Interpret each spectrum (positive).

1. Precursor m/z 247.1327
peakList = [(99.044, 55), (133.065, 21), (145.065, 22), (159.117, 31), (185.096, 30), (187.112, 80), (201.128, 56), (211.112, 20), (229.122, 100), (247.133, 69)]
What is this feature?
Composition C15H19O3+; not identified further. Estimated probability 1.00. RT 5.6 min.
Peak assignments: m/z 247.133 C15H19O3+ precursor; m/z 229.122 C15H17O2+; m/z 211.112 C15H15O+; m/z 201.128 C14H17O+; m/z 187.112 C13H15O+; m/z 185.096 C13H13O+; m/z 159.117 C12H15+; m/z 145.065 C10H9O+; m/z 133.065 C9H9O+; m/z 99.044 C5H7O2+

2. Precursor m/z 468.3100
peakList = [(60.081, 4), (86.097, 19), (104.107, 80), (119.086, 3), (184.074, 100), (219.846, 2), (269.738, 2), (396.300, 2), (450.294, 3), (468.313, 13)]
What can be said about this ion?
Level 3: LPC 14:0 | C22H46NO7P | [M+H]+. RT 5.6 min.
Peak assignments: m/z 468.313 C22H47NO7P+ precursor; m/z 184.074 C5H15NO4P+; m/z 104.107 C5H14NO+; m/z 86.097 C5H12N+

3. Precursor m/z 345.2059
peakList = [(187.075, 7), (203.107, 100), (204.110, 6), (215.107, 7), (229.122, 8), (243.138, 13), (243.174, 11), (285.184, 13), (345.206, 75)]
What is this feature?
Ion C21H29O4+, likely [M+H]+ of C21H28O4; structure open. Likely class: Prenol lipids. Estimated probability 0.99. RT 5.7 min.
Peak assignments: m/z 345.206 C21H29O4+ precursor; m/z 285.184 C19H25O2+; m/z 243.174 C17H23O+; m/z 243.138 C16H19O2+; m/z 229.122 C15H17O2+; m/z 215.107 C14H15O2+; m/z 203.107 C13H15O2+; m/z 187.075 C12H11O2+
Chance of each structure for C21H28O4 [M+H]+: COC(=O)C1(C)CCCC2(C)c3cc(O)c(C(C)C)cc3C(=O)CC12, p=0.13; COC(=O)C1(C)CCCC2(C)c3cc(OC)c(C(C)=O)cc3CCC12, p=0.10; COC(=O)C1(C)CCCC2(C)c3ccc(C(C)C)cc3OC(=O)CC12, p=0.05; none of these, p=0.72

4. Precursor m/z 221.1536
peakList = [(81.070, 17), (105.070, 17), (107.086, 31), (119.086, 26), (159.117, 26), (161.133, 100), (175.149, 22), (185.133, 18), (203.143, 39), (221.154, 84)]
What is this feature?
Composition C14H21O2+; not identified further. Estimated probability 1.00. RT 5.7 min.
Peak assignments: m/z 221.154 C14H21O2+ precursor; m/z 203.143 C14H19O+; m/z 185.133 C14H17+; m/z 175.149 C13H19+; m/z 161.133 C12H17+; m/z 159.117 C12H15+; m/z 119.086 C9H11+; m/z 107.086 C8H11+; m/z 105.070 C8H9+; m/z 81.070 C6H9+

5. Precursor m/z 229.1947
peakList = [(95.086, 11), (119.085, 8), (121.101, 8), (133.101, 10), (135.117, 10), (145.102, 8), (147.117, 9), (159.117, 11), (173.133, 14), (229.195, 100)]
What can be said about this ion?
Composition C17H25+; not identified further. Estimated probability 0.99. RT 5.7 min.
Peak assignments: m/z 229.195 C17H25+ precursor; m/z 173.133 C13H17+; m/z 159.117 C12H15+; m/z 147.117 C11H15+; m/z 145.102 C11H13+; m/z 135.117 C10H15+; m/z 133.101 C10H13+; m/z 121.101 C9H13+; m/z 119.085 C9H11+; m/z 95.086 C7H11+

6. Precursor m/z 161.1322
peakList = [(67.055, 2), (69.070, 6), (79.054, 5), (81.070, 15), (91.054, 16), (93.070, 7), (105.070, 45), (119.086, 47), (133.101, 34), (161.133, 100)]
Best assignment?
Composition C12H17+; not identified further. Estimated probability 0.99. RT 5.7 min.
Peak assignments: m/z 161.133 C12H17+ precursor; m/z 133.101 C10H13+; m/z 119.086 C9H11+; m/z 105.070 C8H9+; m/z 93.070 C7H9+; m/z 91.054 C7H7+; m/z 81.070 C6H9+; m/z 79.054 C6H7+; m/z 69.070 C5H9+; m/z 67.055 C5H7+

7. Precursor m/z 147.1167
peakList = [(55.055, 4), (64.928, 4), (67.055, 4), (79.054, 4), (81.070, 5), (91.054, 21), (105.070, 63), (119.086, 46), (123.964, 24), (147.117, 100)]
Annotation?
Composition C11H15+; not identified further. Estimated probability 1.00. RT 5.7 min.
Peak assignments: m/z 147.117 C11H15+ precursor; m/z 119.086 C9H11+; m/z 105.070 C8H9+; m/z 91.054 C7H7+; m/z 81.070 C6H9+; m/z 79.054 C6H7+; m/z 67.055 C5H7+; m/z 55.055 C4H7+

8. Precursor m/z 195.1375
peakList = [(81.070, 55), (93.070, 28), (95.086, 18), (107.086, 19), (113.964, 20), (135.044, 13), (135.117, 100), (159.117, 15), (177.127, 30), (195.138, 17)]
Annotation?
Composition C12H19O2+; not identified further. Likely class: Lactones. Estimated probability 1.00. RT 5.8 min.
Peak assignments: m/z 195.138 C12H19O2+ precursor; m/z 177.127 C12H17O+; m/z 159.117 C12H15+; m/z 135.117 C10H15+; m/z 107.086 C8H11+; m/z 95.086 C7H11+; m/z 93.070 C7H9+; m/z 81.070 C6H9+

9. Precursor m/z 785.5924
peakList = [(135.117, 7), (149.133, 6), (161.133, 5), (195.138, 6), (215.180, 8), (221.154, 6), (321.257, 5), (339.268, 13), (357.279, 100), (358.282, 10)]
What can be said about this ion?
Composition C48H81O8+; not identified further. Likely class: Steroids and steroid derivatives. Estimated probability 1.00. RT 5.8 min.
Peak assignments: m/z 357.279 C24H37O2+; m/z 339.268 C24H35O+; m/z 321.257 C24H33+; m/z 221.154 C14H21O2+; m/z 215.180 C16H23+; m/z 195.138 C12H19O2+; m/z 161.133 C12H17+; m/z 149.133 C11H17+; m/z 135.117 C10H15+
Chance of each structure for C24H40O4 [2M+H]+: Deoxycholic acid, CC(CCC(=O)O)C1CCC2C3CCC4CC(O)CCC4(C)C3CC(O)C12C, p=0.30; ChenoDeoxyCholic acid, CC(CCC(=O)O)C1CCC2C3C(O)CC4CC(O)CCC4(C)C3CCC12C, p=0.13; Hyodeoxycholic acid, CC(CCC(=O)O)C1CCC2C3CC(O)C4CC(O)CCC4(C)C3CCC12C, p=0.05; CC(CCC(=O)O)C1CCC2C3CCC4CC(O)CCC4(C)C3C(O)CC12C, p=0.04; 1beta,3alpha-Dihydroxy-5beta-cholan-24-oic Acid, CC(CCC(=O)O)C1CCC2C3CCC4CC(O)CC(O)C4(C)C3CCC12C, p=0.03; none of these, p=0.45

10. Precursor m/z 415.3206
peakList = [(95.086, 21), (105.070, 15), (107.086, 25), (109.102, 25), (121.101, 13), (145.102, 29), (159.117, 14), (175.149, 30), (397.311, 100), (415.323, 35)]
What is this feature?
Composition C27H43O3+; not identified further. Likely class: Steroids and steroid derivatives. Estimated probability 1.00. RT 5.8 min.
Peak assignments: m/z 415.323 C27H43O3+ precursor; m/z 397.311 C27H41O2+; m/z 175.149 C13H19+; m/z 159.117 C12H15+; m/z 145.102 C11H13+; m/z 121.101 C9H13+; m/z 109.102 C8H13+; m/z 107.086 C8H11+; m/z 105.070 C8H9+; m/z 95.086 C7H11+

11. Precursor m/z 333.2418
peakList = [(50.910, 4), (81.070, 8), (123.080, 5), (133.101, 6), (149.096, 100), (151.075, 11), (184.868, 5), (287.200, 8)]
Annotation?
Composition C21H33O3+; not identified further. Estimated probability 0.98. RT 5.8 min.
Peak assignments: m/z 287.200 C19H27O2+; m/z 151.075 C9H11O2+; m/z 149.096 C10H13O+; m/z 133.101 C10H13+; m/z 123.080 C8H11O+; m/z 81.070 C6H9+

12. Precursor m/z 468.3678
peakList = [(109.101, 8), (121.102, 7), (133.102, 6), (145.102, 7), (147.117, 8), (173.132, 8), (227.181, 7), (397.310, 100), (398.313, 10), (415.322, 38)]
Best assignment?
Tentative: trihydroxycholestanoic acid (C27H46O5, [M+NH4]+), CC(CCCC(C)C1CCC2C3C(O)CC4CC(O)CCC4(C)C3CC(O)C12C)C(=O)O, or a close isomer. The isomer CCC1C(O)C2C(CC(O)C3(C)C(C(C)CC(C)C(=O)O)CCC23)C2(C)CCC(O)CC12 fits about as well. (Lipids and lipid-like molecules > Steroids and steroid derivatives). RT 5.9 min.
Peak assignments: m/z 415.322 C27H43O3+; m/z 397.310 C27H41O2+; m/z 227.181 C17H23+; m/z 173.132 C13H17+; m/z 147.117 C11H15+; m/z 145.102 C11H13+; m/z 133.102 C10H13+; m/z 121.102 C9H13+; m/z 109.101 C8H13+

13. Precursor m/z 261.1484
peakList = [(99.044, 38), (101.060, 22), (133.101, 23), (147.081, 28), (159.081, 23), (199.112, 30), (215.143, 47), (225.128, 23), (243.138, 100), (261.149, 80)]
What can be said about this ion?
Ion C16H21O3+, likely [M+H]+ of C16H20O3; structure open. Estimated probability 0.81. RT 5.9 min.
Peak assignments: m/z 261.149 C16H21O3+ precursor; m/z 243.138 C16H19O2+; m/z 225.128 C16H17O+; m/z 215.143 C15H19O+; m/z 199.112 C14H15O+; m/z 159.081 C11H11O+; m/z 147.081 C10H11O+; m/z 133.101 C10H13+; m/z 101.060 C5H9O2+; m/z 99.044 C5H7O2+
Chance of each structure: CC(O)C=CC1C=CC(=O)C1=CCCCCCC(=O)O as [M+H-H2O]+, p=0.05; CC=CCC1C=CC(=O)C1=CCC1CCCC(=O)O1 as [M+H]+, p=0.05; none of these, p=0.90

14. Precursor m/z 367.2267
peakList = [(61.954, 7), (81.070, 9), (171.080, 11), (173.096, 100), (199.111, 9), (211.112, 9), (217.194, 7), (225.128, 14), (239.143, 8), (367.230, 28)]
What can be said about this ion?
Composition C24H31O3+; not identified further. Likely class: Steroids and steroid derivatives. Estimated probability 1.00. RT 5.9 min.
Peak assignments: m/z 367.230 C24H31O3+ precursor; m/z 239.143 C17H19O+; m/z 225.128 C16H17O+; m/z 211.112 C15H15O+; m/z 199.111 C14H15O+; m/z 173.096 C12H13O+; m/z 171.080 C12H11O+; m/z 81.070 C6H9+

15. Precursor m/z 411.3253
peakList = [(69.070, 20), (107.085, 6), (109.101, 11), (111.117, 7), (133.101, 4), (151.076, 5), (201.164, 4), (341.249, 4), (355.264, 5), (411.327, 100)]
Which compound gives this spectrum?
Tentative composition C28H43O2+. Estimated probability 0.85. RT 5.9 min.
Peak assignments: m/z 411.327 C28H43O2+ precursor; m/z 355.264 C24H35O2+; m/z 341.249 C23H33O2+; m/z 201.164 C15H21+; m/z 151.076 C9H11O2+; m/z 133.101 C10H13+; m/z 111.117 C8H15+; m/z 109.101 C8H13+; m/z 107.085 C8H11+; m/z 69.070 C5H9+

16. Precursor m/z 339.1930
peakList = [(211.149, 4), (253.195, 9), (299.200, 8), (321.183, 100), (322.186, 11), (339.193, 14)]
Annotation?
Ion C20H28NaO3+, likely [M+Na]+ of C20H28O3; structure open. Estimated probability 0.92. RT 5.9 min.
Peak assignments: m/z 339.193 C20H28NaO3+ precursor; m/z 321.183 C20H26NaO2+; m/z 299.200 C20H27O2+; m/z 253.195 C19H25+
Chance of each structure for C20H28O3 [M+Na]+: CC(C)(O)c1ccc2c(c1)CCC1C(C)(C(=O)O)CCCC21C, p=0.47; CC(C)c1ccc2c(c1)C(O)CC1C(C)(C(=O)O)CCCC21C, p=0.10; none of these, p=0.43

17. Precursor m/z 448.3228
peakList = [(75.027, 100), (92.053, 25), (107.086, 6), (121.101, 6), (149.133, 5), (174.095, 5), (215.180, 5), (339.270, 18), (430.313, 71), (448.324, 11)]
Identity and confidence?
Tentative composition C27H46NO2S+. Estimated probability 0.84. RT 5.9 min.
Peak assignments: m/z 448.324 C27H46NO2S+ precursor; m/z 430.313 C27H44NOS+; m/z 339.270 C21H39OS+; m/z 215.180 C16H23+; m/z 174.095 C8H16NOS+; m/z 149.133 C11H17+; m/z 121.101 C9H13+; m/z 107.086 C8H11+; m/z 92.053 C3H10NS+; m/z 75.027 C3H7S+

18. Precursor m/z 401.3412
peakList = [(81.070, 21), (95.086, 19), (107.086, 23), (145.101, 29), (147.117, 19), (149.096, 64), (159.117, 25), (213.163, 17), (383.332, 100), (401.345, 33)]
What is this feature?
Composition C27H45O2+; not identified further. Likely class: Steroids and steroid derivatives. Estimated probability 0.99. RT 6.0 min.
Peak assignments: m/z 401.345 C27H45O2+ precursor; m/z 383.332 C27H43O+; m/z 213.163 C16H21+; m/z 159.117 C12H15+; m/z 149.096 C10H13O+; m/z 147.117 C11H15+; m/z 145.101 C11H13+; m/z 107.086 C8H11+; m/z 95.086 C7H11+; m/z 81.070 C6H9+

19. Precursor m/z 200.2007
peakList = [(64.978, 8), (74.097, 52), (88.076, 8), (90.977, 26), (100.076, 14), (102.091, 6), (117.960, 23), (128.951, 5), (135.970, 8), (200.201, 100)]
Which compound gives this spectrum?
Ion C12H26NO+, likely [M+H]+ of C12H25NO; structure open. Estimated probability 0.96. RT 6.0 min.
Peak assignments: m/z 200.201 C12H26NO+ precursor; m/z 102.091 C5H12NO+; m/z 100.076 C5H10NO+; m/z 88.076 C4H10NO+; m/z 74.097 C4H12N+
Chance of each structure for C12H25NO [M+H]+: N,N-diethyloctanamide, CCCCCCCC(=O)N(CC)CC, p=0.34; N-methyl-N-propyloctanamide, CCCCCCCC(=O)N(C)CCC, p=0.08; Dodecanamide, CCCCCCCCCCCC(N)=O, p=0.03; none of these, p=0.55

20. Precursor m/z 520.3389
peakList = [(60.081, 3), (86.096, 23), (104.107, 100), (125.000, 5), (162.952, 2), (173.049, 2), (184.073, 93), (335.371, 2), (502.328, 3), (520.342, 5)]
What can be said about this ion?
Lipid: LPC 18:2 (C26H50NO7P, [M+H]+). RT 6.0 min.
Peak assignments: m/z 520.342 C26H51NO7P+ precursor; m/z 184.073 C5H15NO4P+; m/z 125.000 C2H6O4P+; m/z 104.107 C5H14NO+; m/z 86.096 C5H12N+

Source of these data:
Organism or sample type: Rattus norvegicus
MS platform: Q Exactive
Preparation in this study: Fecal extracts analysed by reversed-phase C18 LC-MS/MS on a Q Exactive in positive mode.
Sample metadata: treatment: prebiotic diet; setting: chronic disruption of rhythms; material: feces
Dataset: ONR Primary - Rat - fecal
